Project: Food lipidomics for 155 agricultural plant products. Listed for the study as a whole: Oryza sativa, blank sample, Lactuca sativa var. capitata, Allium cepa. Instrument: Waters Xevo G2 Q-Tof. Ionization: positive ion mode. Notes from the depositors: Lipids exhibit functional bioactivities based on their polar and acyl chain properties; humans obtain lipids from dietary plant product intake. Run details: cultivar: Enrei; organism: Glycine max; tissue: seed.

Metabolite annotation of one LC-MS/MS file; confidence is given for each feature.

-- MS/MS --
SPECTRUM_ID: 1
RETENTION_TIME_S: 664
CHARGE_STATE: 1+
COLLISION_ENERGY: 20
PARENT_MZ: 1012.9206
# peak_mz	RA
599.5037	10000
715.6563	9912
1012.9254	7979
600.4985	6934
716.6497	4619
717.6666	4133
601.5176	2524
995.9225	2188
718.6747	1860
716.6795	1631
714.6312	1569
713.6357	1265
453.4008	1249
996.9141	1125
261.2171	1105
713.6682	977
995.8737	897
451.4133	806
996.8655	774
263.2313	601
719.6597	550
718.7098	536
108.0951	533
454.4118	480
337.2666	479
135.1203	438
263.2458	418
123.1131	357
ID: Composition C65H122NO6+; not identified further. Confidence 0.96.
Annotated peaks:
  451.4133: C29H55O3+
  599.5037: C39H67O4+
  600.4985: C38H66NO4+
  601.5176: C39H69O4+
  713.6357: C46H83NO4+•
  715.6563: C47H87O4+
  716.6795: C43H90NO6+
  717.6666: C46H87NO4+•
  718.6747: C46H88NO4+
  718.7098: C47H92NO3+
  995.9225: C65H121NO5+•
  996.9141: C65H120O6+•
  1012.9254: C65H122NO6+ precursor

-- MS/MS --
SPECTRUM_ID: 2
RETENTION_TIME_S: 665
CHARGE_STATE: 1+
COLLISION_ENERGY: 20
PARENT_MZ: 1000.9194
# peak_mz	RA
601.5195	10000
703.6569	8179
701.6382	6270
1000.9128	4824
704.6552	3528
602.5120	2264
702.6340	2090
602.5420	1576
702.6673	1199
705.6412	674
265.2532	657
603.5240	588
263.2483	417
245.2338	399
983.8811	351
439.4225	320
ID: Composition C64H122NO6+; not identified further. Class: Glycerolipids. Confidence 1.00.
Annotated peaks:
  265.2532: C18H33O+
  601.5195: C39H69O4+
  602.5120: C38H68NO4+
  703.6569: C46H87O4+
  704.6552: C45H86NO4+
  705.6412: C45H85O5+

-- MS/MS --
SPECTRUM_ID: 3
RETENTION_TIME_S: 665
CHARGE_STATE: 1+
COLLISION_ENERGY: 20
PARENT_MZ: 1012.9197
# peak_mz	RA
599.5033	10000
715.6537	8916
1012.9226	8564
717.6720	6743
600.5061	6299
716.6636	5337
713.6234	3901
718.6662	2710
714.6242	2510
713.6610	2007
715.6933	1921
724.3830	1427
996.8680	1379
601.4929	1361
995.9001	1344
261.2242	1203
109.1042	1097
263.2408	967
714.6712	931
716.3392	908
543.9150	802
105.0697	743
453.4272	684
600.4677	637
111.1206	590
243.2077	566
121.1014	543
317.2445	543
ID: Composition C65H122NO6+; not identified further. Class: Glycerolipids. Confidence 0.94.
Annotated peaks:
  105.0697: C8H9+
  121.1014: C9H13+
  599.5033: C39H67O4+
  713.6610: C44H89O6+
  715.6933: C48H91O3+
  716.6636: C47H88O4+•
  717.6720: C47H89O4+
  718.6662: C46H88NO4+
  995.9001: C65H119O6+
  1012.9226: C65H122NO6+ precursor

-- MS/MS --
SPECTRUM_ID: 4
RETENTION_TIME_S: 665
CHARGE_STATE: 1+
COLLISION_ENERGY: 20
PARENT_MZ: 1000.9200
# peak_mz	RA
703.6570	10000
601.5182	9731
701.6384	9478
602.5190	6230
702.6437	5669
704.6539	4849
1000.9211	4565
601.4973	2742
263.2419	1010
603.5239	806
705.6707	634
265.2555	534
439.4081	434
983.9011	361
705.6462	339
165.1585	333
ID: Composition C64H122NO6+; not identified further. Class: Glycerolipids. Confidence 1.00.
Annotated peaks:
  601.5182: C39H69O4+
  702.6437: C45H84NO4+
  703.6570: C46H87O4+
  704.6539: C45H86NO4+
  1000.9211: C64H122NO6+ precursor

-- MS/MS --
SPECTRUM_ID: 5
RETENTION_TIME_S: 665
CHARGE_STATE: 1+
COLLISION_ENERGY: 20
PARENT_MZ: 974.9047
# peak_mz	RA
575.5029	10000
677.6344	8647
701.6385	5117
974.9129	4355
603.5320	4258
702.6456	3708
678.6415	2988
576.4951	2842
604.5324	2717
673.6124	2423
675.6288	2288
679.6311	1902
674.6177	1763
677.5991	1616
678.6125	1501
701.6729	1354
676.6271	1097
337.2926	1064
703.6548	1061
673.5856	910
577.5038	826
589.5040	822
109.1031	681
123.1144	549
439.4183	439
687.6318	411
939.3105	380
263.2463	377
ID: Composition C62H120NO6+; not identified further. Confidence 0.99.
Annotated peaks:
  575.5029: C37H67O4+
  576.4951: C36H66NO4+
  603.5320: C39H71O4+
  604.5324: C38H70NO4+
  673.6124: C44H81O4+
  674.6177: C44H82O4+•
  675.6288: C44H83O4+
  676.6271: C43H82NO4+
  677.5991: C42H79NO5+•
  678.6415: C43H84NO4+
  687.6318: C45H83O4+
  974.9129: C62H120NO6+ precursor

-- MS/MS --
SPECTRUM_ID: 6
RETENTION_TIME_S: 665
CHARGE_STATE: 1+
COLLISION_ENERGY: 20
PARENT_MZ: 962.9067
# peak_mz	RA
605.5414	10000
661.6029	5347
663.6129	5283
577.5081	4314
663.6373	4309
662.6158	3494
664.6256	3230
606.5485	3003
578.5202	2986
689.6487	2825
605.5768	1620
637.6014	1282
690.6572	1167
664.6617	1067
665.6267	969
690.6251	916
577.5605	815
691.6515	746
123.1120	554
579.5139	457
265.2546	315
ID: Composition C61H120NO6+; not identified further. Class: Glycerolipids. Confidence 0.99.
Annotated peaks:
  577.5081: C36H67NO4+•
  605.5414: C38H71NO4+•
  606.5485: C38H72NO4+
  661.6029: C42H79NO4+•
  664.6256: C42H82NO4+
  664.6617: C43H86NO3+
  689.6487: C45H85O4+

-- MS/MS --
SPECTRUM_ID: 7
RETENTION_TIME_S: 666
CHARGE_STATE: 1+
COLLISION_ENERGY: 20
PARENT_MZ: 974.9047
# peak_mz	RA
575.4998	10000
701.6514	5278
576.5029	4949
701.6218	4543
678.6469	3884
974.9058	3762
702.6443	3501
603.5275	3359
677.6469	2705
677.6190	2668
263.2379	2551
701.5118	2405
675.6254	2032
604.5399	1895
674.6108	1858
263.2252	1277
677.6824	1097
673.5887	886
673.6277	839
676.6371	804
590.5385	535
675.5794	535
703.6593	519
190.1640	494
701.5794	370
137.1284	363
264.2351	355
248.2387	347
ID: Composition C62H120NO6+; not identified further. Class: Glycerolipids. Confidence 0.97.
Annotated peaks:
  263.2252: C17H29NO+•
  263.2379: C18H31O+
  575.4998: C37H67O4+
  590.5385: C34H72NO6+
  604.5399: C39H72O4+•
  674.6108: C43H80NO4+
  675.6254: C44H83O4+
  677.6469: C44H85O4+
  677.6824: C45H89O3+
  703.6593: C46H87O4+
  974.9058: C62H120NO6+ precursor

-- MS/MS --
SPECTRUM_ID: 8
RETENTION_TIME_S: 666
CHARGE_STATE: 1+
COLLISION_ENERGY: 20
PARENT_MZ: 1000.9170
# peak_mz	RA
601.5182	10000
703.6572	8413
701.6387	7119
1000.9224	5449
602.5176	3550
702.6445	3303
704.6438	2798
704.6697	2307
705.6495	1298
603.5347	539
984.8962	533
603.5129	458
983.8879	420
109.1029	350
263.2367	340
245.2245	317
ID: Composition C64H122NO6+; not identified further. Class: Glycerolipids. Confidence 1.00.
Annotated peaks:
  601.5182: C39H69O4+
  602.5176: C38H68NO4+
  603.5347: C39H71O4+
  703.6572: C46H87O4+
  984.8962: C63H118NO6+
  1000.9224: C64H122NO6+ precursor

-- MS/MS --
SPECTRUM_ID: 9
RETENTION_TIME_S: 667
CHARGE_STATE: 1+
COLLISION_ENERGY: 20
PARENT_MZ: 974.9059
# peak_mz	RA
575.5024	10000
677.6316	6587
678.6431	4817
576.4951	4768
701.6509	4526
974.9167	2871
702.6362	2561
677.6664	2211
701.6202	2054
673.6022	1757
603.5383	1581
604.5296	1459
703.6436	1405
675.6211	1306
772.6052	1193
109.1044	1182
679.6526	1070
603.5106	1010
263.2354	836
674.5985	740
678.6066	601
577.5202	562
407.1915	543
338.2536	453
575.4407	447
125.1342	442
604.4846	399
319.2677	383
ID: Composition C62H120NO6+; not identified further. Class: Glycerolipids. Confidence 0.97.
Annotated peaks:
  263.2354: C18H31O+
  338.2536: C16H36NO6+
  575.5024: C37H67O4+
  576.4951: C36H66NO4+
  577.5202: C37H69O4+
  603.5383: C39H71O4+
  604.5296: C38H70NO4+
  673.6022: C43H79NO4+•
  678.6066: C42H80NO5+
  678.6431: C43H84NO4+
  702.6362: C45H84NO4+
  703.6436: C45H85NO4+•
  974.9167: C62H120NO6+ precursor

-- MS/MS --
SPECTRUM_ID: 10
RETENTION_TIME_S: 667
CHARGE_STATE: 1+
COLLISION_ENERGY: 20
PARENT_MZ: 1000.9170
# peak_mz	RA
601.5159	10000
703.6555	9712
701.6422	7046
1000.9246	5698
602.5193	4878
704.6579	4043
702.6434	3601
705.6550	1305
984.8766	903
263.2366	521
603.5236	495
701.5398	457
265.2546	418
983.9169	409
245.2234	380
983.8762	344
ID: Composition C64H122NO6+; not identified further. Class: Glycerolipids. Confidence 1.00.
Annotated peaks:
  263.2366: C18H31O+
  601.5159: C39H69O4+
  701.6422: C46H85O4+
  702.6434: C45H84NO4+
  703.6555: C46H87O4+
  1000.9246: C64H122NO6+ precursor

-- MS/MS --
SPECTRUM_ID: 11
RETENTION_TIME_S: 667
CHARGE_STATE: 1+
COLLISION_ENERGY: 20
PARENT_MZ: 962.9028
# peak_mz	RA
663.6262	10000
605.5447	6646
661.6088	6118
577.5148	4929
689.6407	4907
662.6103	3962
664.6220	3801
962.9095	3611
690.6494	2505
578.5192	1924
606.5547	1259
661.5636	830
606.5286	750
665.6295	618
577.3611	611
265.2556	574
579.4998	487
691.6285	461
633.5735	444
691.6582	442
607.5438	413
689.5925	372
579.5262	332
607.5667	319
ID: Composition C61H120NO6+; not identified further. Class: Glycerolipids. Confidence 1.00.
Annotated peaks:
  579.4998: C36H67O5+
  661.6088: C43H81O4+
  662.6103: C42H80NO4+
  663.6262: C43H83O4+
  664.6220: C42H82NO4+
  689.6407: C45H85O4+
  691.6582: C45H87O4+
  962.9095: C61H120NO6+ precursor

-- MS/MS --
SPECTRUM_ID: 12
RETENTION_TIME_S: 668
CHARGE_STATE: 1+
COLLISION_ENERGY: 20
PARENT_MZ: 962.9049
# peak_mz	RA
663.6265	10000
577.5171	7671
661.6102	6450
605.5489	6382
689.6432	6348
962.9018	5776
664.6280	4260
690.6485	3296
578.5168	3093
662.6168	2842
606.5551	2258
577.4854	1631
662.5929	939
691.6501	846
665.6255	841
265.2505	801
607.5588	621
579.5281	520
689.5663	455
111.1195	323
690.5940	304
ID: Formula only (level 4): ion C61H120NO6+; adduct uncertain.
Annotated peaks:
  577.5171: C37H69O4+
  578.5168: C36H68NO4+
  605.5489: C39H73O4+
  661.6102: C43H81O4+
  663.6265: C43H83O4+
  689.6432: C45H85O4+
  962.9018: C61H120NO6+ precursor
